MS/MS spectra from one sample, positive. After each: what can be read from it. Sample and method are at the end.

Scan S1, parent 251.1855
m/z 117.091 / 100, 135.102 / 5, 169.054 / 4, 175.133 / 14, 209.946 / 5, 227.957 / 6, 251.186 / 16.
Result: Ion C12H27O5+, likely [M+H]+ of C12H26O5; structure open. Class: Organooxygen compounds. RT 3.3 min.
Peaks: 117.091 C6H13O2+; 135.102 C6H15O3+; 175.133 C9H19O3+ (loss of C3H8O2); 251.186 precursor
Structure candidates for C12H26O5 [M+H]+, most likely first: CC(O)COCC(C)OC(C)COCC(C)O, p=0.29; Tetrapropylene glycol, CC(O)COC(C)COC(C)COC(C)CO, p=0.18; CC(O)COC(C)COCC(C)OCC(C)O, p=0.17; 1-[2-[2-(2-hydroxypropoxy)propoxy]propoxy]propan-2-ol, CC(O)COCC(C)OCC(C)OCC(C)O, p=0.09; 3-[3-[3-(3-hydroxypropoxy)propoxy]propoxy]propan-1-ol, OCCCOCCCOCCCOCCCO, p=0.09; none of these, p=0.18

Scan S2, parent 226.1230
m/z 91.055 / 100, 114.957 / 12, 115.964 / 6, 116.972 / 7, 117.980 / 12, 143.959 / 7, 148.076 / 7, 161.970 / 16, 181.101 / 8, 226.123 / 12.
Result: Ion formula C15H16NO+; adduct and structure open. RT 5.0 min.
Peaks: 91.055 C7H7+; 148.076 C9H10NO+ (loss of C6H6); 181.101 C14H13+ (loss of CH3NO); 226.123 precursor

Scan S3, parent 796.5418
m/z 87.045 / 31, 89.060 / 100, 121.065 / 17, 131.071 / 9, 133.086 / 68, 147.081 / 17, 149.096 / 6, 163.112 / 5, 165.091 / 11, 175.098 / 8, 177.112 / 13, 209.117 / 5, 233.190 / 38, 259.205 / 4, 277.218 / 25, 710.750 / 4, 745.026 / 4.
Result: Ion C40H78NO14+, likely [M+NH4]+ of C40H74O14; structure open. Class: Benzene and substituted derivatives. RT 6.1 min.
Peaks: 87.045 C4H7O2+; 89.060 C4H9O2+; 121.065 C8H9O+; 131.071 C6H11O3+; 133.086 C6H13O3+; 147.081 C10H11O+; 149.096 C10H13O+; 163.112 C11H15O+; 165.091 C10H13O2+; 175.098 C8H15O4+; 177.112 C8H17O4+; 209.117 C12H17O3+; 233.190 C16H25O+; 259.205 C18H27O+; 277.218 C18H29O2+
Structure candidates for C40H74O14 [M+NH4]+, most likely first: Triton X-100.13, CC(C)(C)CC(C)(C)c1ccc(OCCOCCOCCOCCOCCOCCOCCOCCOCCOCCOCCOCCOCCO)cc1, p=0.48; CCCCCCCCc1ccc(OCCOCCOCCOCCOCCOCCOCCOCCOCCOCCOCCOCCOCCO)cc1, p=0.15; none of these, p=0.37

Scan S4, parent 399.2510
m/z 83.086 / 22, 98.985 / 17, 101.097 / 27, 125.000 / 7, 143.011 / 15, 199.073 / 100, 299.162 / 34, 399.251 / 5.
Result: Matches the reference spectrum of Tri(butoxyethyl)phosphate. Formula C18H39O7P, ion [M+H]+, structure CCCCOCCOP(=O)(OCCOCCCC)OCCOCCCC. (Organic phosphoric acids and derivatives). RT 6.4 min.
Peaks: 83.086 C6H11+; 98.985 H4O4P+; 101.097 C6H13O+; 125.000 C2H6O4P+; 143.011 C2H8O5P+; 199.073 C6H16O5P+; 299.162 C12H28O6P+; 399.251 precursor

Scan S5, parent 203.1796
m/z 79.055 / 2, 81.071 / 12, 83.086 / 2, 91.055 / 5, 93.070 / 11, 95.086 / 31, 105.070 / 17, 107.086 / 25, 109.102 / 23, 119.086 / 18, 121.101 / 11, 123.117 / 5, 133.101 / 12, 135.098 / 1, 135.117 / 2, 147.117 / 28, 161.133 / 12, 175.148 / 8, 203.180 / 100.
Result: Ion formula C15H23+; adduct and structure open. RT 4.8 min.
Peaks: 79.055 C6H7+; 81.071 C6H9+; 83.086 C6H11+; 91.055 C7H7+; 93.070 C7H9+; 95.086 C7H11+; 105.070 C8H9+ (loss of C7H14); 107.086 C8H11+ (loss of C7H12); 109.102 C8H13+ (loss of C7H10); 119.086 C9H11+ (loss of C6H12); 121.101 C9H13+ (loss of C6H10); 123.117 C9H15+ (loss of C6H8); 133.101 C10H13+ (loss of C5H10); 135.117 C10H15+ (loss of C5H8); 147.117 C11H15+ (loss of C4H8); 161.133 C12H17+ (loss of C3H6); 175.148 C13H19+ (loss of C2H4); 203.180 precursor

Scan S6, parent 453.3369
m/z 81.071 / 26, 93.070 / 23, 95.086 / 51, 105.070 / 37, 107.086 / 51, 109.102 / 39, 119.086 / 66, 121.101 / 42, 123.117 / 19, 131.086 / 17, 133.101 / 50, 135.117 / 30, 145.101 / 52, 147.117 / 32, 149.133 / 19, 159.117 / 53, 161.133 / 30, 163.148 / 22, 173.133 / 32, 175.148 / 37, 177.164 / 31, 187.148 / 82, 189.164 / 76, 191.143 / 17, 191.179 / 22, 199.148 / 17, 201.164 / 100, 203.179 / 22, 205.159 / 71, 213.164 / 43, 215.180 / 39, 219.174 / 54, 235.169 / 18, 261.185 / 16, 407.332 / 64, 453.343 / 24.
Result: Ion formula C30H45O3+; adduct and structure open. Class: Prenol lipids. RT 5.1 min.
Peaks: 81.071 C6H9+; 93.070 C7H9+; 95.086 C7H11+; 105.070 C8H9+; 107.086 C8H11+; 109.102 C8H13+; 119.086 C9H11+; 121.101 C9H13+; 123.117 C9H15+; 131.086 C10H11+; 133.101 C10H13+; 135.117 C10H15+; 145.101 C11H13+; 147.117 C11H15+; 149.133 C11H17+; 159.117 C12H15+; 161.133 C12H17+; 163.148 C12H19+; 173.133 C13H17+; 175.148 C13H19+; 177.164 C13H21+; 187.148 C14H19+; 189.164 C14H21+; 191.143 C13H19O+; 191.179 C14H23+; 199.148 C15H19+; 201.164 C15H21+; 203.179 C15H23+; 205.159 C14H21O+; 213.164 C16H21+; 215.180 C16H23+; 219.174 C15H23O+; 235.169 C15H23O2+; 261.185 C17H25O2+; 407.332 C29H43O+ (loss of CH2O2); 453.343 precursor

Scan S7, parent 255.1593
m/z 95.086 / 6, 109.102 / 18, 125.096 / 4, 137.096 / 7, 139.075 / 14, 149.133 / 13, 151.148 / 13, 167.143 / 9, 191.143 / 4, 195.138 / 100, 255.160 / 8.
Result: Ion formula C14H23O4+; adduct and structure open. RT 4.8 min.
Peaks: 95.086 C7H11+; 109.102 C8H13+; 125.096 C8H13O+; 137.096 C9H13O+; 139.075 C8H11O2+; 149.133 C11H17+; 151.148 C11H19+; 167.143 C11H19O+ (loss of C3H4O3); 191.143 C13H19O+ (loss of CH2O2 + H2O); 195.138 C12H19O2+ (loss of C2H4O2); 255.160 precursor

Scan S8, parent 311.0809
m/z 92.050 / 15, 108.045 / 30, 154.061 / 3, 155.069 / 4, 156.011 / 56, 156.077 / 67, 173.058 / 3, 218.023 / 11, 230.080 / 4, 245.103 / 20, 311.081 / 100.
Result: Sulfadimethoxine, C12H14N4O4S, [M+H]+, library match (level 2). SMILES COc1cc(NS(=O)(=O)c2ccc(N)cc2)nc(OC)n1. RT 4.0 min.
Peaks: 92.050 C6H6N+; 108.045 C6H6NO+; 154.061 C6H8N3O2+; 156.011 C6H6NO2S+; 156.077 C6H10N3O2+; 218.023 C6H8N3O4S+ (loss of C6H7N); 245.103 C12H13N4O2+ (loss of H2O2S); 311.081 precursor

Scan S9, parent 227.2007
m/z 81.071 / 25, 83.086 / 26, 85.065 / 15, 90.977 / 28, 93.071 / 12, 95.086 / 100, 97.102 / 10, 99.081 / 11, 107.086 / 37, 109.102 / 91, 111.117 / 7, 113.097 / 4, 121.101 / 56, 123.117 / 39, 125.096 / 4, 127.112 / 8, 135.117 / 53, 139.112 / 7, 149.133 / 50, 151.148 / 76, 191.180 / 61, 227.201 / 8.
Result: Ion formula C14H27O2+; adduct and structure open. RT 5.4 min.
Peaks: 81.071 C6H9+; 83.086 C6H11+; 85.065 C5H9O+; 93.071 C7H9+; 95.086 C7H11+; 97.102 C7H13+; 99.081 C6H11O+; 107.086 C8H11+; 109.102 C8H13+; 111.117 C8H15+; 113.097 C7H13O+; 121.101 C9H13+; 123.117 C9H15+; 125.096 C8H13O+; 127.112 C8H15O+; 139.112 C9H15O+ (loss of C5H12O); 149.133 C11H17+ (loss of C3H10O2); 151.148 C11H19+ (loss of C3H8O2); 191.180 C14H23+ (loss of 2 H2O); 227.201 precursor

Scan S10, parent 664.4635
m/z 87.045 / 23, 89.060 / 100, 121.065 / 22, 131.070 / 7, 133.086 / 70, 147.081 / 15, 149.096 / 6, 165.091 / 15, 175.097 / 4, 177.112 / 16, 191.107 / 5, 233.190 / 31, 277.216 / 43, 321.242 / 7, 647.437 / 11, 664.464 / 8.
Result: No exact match. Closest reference: Nonoxynol-9, CCCCCCCCCc1ccc(OCCOCCOCCOCCOCCOCCOCCOCCOCCO)cc1 ([M+NH4]+ 634.4525), shifted by +30.0106 (+CH2O). 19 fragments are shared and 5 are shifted. Ion C34H66NO11+, neutral C34H62O11. The formula is firmer than the structure. RT 6.1 min.
Peaks: 87.045 C4H7O2+; 89.060 C4H9O2+; 121.065 C8H9O+; 131.070 C6H11O3+; 133.086 C6H13O3+; 147.081 C10H11O+; 149.096 C10H13O+; 165.091 C10H13O2+; 175.097 C8H15O4+; 177.112 C8H17O4+; 191.107 C12H15O2+; 277.216 C18H29O2+; 321.242 C20H33O3+; 647.437 C34H63O11+ (loss of NH3); 664.464 precursor

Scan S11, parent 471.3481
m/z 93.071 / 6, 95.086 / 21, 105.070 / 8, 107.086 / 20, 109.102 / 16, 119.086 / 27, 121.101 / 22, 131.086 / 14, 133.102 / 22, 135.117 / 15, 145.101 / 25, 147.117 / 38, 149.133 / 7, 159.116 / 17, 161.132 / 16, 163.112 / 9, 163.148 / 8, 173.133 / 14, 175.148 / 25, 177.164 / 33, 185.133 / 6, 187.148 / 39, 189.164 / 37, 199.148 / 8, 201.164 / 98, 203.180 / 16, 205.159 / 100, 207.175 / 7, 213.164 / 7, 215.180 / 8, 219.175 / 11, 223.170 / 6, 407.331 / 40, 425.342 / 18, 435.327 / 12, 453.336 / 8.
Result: Ion formula C30H47O4+; adduct and structure open. Class: Prenol lipids. RT 5.3 min.
Peaks: 93.071 C7H9+; 95.086 C7H11+; 105.070 C8H9+; 107.086 C8H11+; 109.102 C8H13+; 119.086 C9H11+; 121.101 C9H13+; 131.086 C10H11+; 133.102 C10H13+; 135.117 C10H15+; 145.101 C11H13+; 147.117 C11H15+; 149.133 C11H17+; 159.116 C12H15+; 161.132 C12H17+; 163.112 C11H15O+; 163.148 C12H19+; 173.133 C13H17+; 175.148 C13H19+; 177.164 C13H21+; 185.133 C14H17+; 187.148 C14H19+; 189.164 C14H21+; 199.148 C15H19+; 201.164 C15H21+; 203.180 C15H23+; 205.159 C14H21O+; 207.175 C14H23O+; 213.164 C16H21+; 215.180 C16H23+; 219.175 C15H23O+; 223.170 C14H23O2+; 407.331 C29H43O+ (loss of CH2O2 + H2O); 425.342 C29H45O2+ (loss of CH2O2); 435.327 C30H43O2+ (loss of 2 H2O); 453.336 C30H45O3+ (loss of H2O)
Structure candidates, most likely first: euscaphic acid, CC1CCC2(C(=O)O)CCC3(C)C(=CCC4C5(C)CC(O)C(O)C(C)(C)C5CCC43C)C2C1(C)O as [M+H-H2O]+, p=0.30; Goreishic acid I, CC1=C2C3=CCC4C5(C)CC(O)C(O)C(C)(C)C5CCC4(C)C3(C)CCC2(C(=O)O)CCC1C as [M+H]+, p=0.04; 3-Oxopomolic acid, CC1CCC2(C(=O)O)CCC3(C)C(=CCC4C5(C)CCC(=O)C(C)(C)C5CCC43C)C2C1(C)O as [M+H]+, p=0.03; none of these, p=0.63

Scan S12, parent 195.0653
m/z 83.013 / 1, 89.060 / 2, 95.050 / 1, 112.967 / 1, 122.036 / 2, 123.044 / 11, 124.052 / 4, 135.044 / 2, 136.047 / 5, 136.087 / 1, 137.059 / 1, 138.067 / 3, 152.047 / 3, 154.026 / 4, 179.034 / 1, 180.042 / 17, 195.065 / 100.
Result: Ion formula C10H11O4+; adduct and structure open. RT 7.8 min.
Peaks: 83.013 C4H3O2+; 95.050 C6H7O+; 122.036 C7H6O2+•; 123.044 C7H7O2+ (loss of C3H4O2); 124.052 C7H8O2+•; 135.044 C8H7O2+ (loss of C2H4O2); 137.059 C8H9O2+ (loss of C2H2O2); 152.047 C8H8O3+•; 154.026 C7H6O4+•; 179.034 C9H7O4+ (loss of CH4); 180.042 C9H8O4+•; 195.065 precursor

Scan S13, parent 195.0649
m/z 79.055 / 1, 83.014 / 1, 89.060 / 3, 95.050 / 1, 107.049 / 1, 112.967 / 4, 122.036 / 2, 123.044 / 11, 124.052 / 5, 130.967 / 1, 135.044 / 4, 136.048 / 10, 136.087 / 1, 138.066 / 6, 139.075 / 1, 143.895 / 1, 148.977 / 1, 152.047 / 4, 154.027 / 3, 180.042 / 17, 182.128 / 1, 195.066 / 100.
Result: Ion formula C10H11O4+; adduct and structure open. RT 5.1 min.
Peaks: 79.055 C6H7+; 83.014 C4H3O2+; 95.050 C6H7O+; 107.049 C7H7O+ (loss of C3H4O3); 122.036 C7H6O2+•; 123.044 C7H7O2+ (loss of C3H4O2); 124.052 C7H8O2+•; 135.044 C8H7O2+ (loss of C2H4O2); 139.075 C8H11O2+ (loss of C2O2); 152.047 C8H8O3+•; 154.027 C7H6O4+•; 180.042 C9H8O4+•; 195.066 precursor

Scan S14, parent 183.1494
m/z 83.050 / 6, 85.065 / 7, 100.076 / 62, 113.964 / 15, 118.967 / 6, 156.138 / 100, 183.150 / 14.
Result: Ion formula C10H19N2O+; adduct and structure open. RT 4.0 min.
Peaks: 83.050 C5H7O+; 85.065 C5H9O+ (loss of C5H10N2); 100.076 C5H10NO+ (loss of C5H9N); 156.138 C9H18NO+ (loss of HCN); 183.150 precursor

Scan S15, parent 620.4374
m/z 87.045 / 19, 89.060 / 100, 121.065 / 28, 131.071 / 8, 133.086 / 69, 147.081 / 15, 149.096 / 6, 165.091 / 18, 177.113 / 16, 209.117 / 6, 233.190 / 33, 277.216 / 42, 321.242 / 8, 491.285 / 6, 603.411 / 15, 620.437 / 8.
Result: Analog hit: Nonoxynol-9 | CCCCCCCCCc1ccc(OCCOCCOCCOCCOCCOCCOCCOCCOCCO)cc1 | [M+NH4]+ | delta -14.0157 | -CH2. (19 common, 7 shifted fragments) So [M+NH4]+ of C32H58O10. Probably one CH2 fewer (demethylated form or lower homolog); the site is not known. The formula is firmer than the structure. RT 6.2 min.
Peaks: 87.045 C4H7O2+; 89.060 C4H9O2+; 121.065 C8H9O+; 131.071 C6H11O3+; 133.086 C6H13O3+; 147.081 C10H11O+; 149.096 C10H13O+; 165.091 C10H13O2+; 177.113 C8H17O4+; 209.117 C12H17O3+; 233.190 C16H25O+; 277.216 C18H29O2+; 321.242 C20H33O3+; 491.285 C24H43O10+; 603.411 C32H59O10+ (loss of NH3); 620.437 precursor

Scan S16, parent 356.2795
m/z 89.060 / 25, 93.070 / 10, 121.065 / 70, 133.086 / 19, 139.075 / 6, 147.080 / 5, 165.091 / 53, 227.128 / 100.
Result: Ion formula C20H38NO4+; adduct and structure open. Class: Benzene and substituted derivatives. RT 6.3 min.
Peaks: 93.070 C7H9+; 121.065 C8H9O+; 139.075 C8H11O2+; 147.080 C10H11O+; 165.091 C10H13O2+; 227.128 C12H19O4+

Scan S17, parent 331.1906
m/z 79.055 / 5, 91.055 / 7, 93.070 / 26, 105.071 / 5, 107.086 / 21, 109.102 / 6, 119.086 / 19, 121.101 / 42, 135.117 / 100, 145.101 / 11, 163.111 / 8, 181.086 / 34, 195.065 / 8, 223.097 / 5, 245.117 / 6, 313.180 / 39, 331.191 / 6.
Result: Ion formula C20H27O4+; adduct and structure open. RT 6.9 min.
Peaks: 79.055 C6H7+; 91.055 C7H7+; 93.070 C7H9+; 105.071 C8H9+; 107.086 C8H11+; 109.102 C8H13+; 119.086 C9H11+; 121.101 C9H13+; 135.117 C10H15+; 145.101 C11H13+; 163.111 C11H15O+; 181.086 C10H13O3+; 195.065 C10H11O4+; 223.097 C12H15O4+; 245.117 C15H17O3+ (loss of C5H10O); 313.180 C20H25O3+ (loss of H2O); 331.191 precursor

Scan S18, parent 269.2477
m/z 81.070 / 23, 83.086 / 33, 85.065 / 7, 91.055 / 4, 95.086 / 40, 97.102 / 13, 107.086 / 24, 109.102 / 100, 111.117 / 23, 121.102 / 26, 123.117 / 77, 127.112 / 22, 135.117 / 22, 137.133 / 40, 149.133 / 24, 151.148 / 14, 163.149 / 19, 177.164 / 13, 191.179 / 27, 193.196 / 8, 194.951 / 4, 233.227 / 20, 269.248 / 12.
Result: Ion C17H33O2+, likely [M+H]+ of C17H32O2; structure open. RT 6.6 min.
Peaks: 81.070 C6H9+; 83.086 C6H11+; 85.065 C5H9O+; 91.055 C7H7+; 95.086 C7H11+; 97.102 C7H13+; 107.086 C8H11+; 109.102 C8H13+; 111.117 C8H15+; 121.102 C9H13+; 123.117 C9H15+; 127.112 C8H15O+; 135.117 C10H15+; 137.133 C10H17+; 151.148 C11H19+; 191.179 C14H23+ (loss of C3H10O2); 193.196 C14H25+ (loss of C3H8O2); 233.227 C17H29+ (loss of 2 H2O); 269.248 precursor

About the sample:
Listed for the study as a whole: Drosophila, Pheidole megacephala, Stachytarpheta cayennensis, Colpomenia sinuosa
MS platform: Q Exactive
Extract: methanol-water (7:3)
Method: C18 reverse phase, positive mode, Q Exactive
Latitude and longitude as deposited: 21.59 N, 157.96 W
Title: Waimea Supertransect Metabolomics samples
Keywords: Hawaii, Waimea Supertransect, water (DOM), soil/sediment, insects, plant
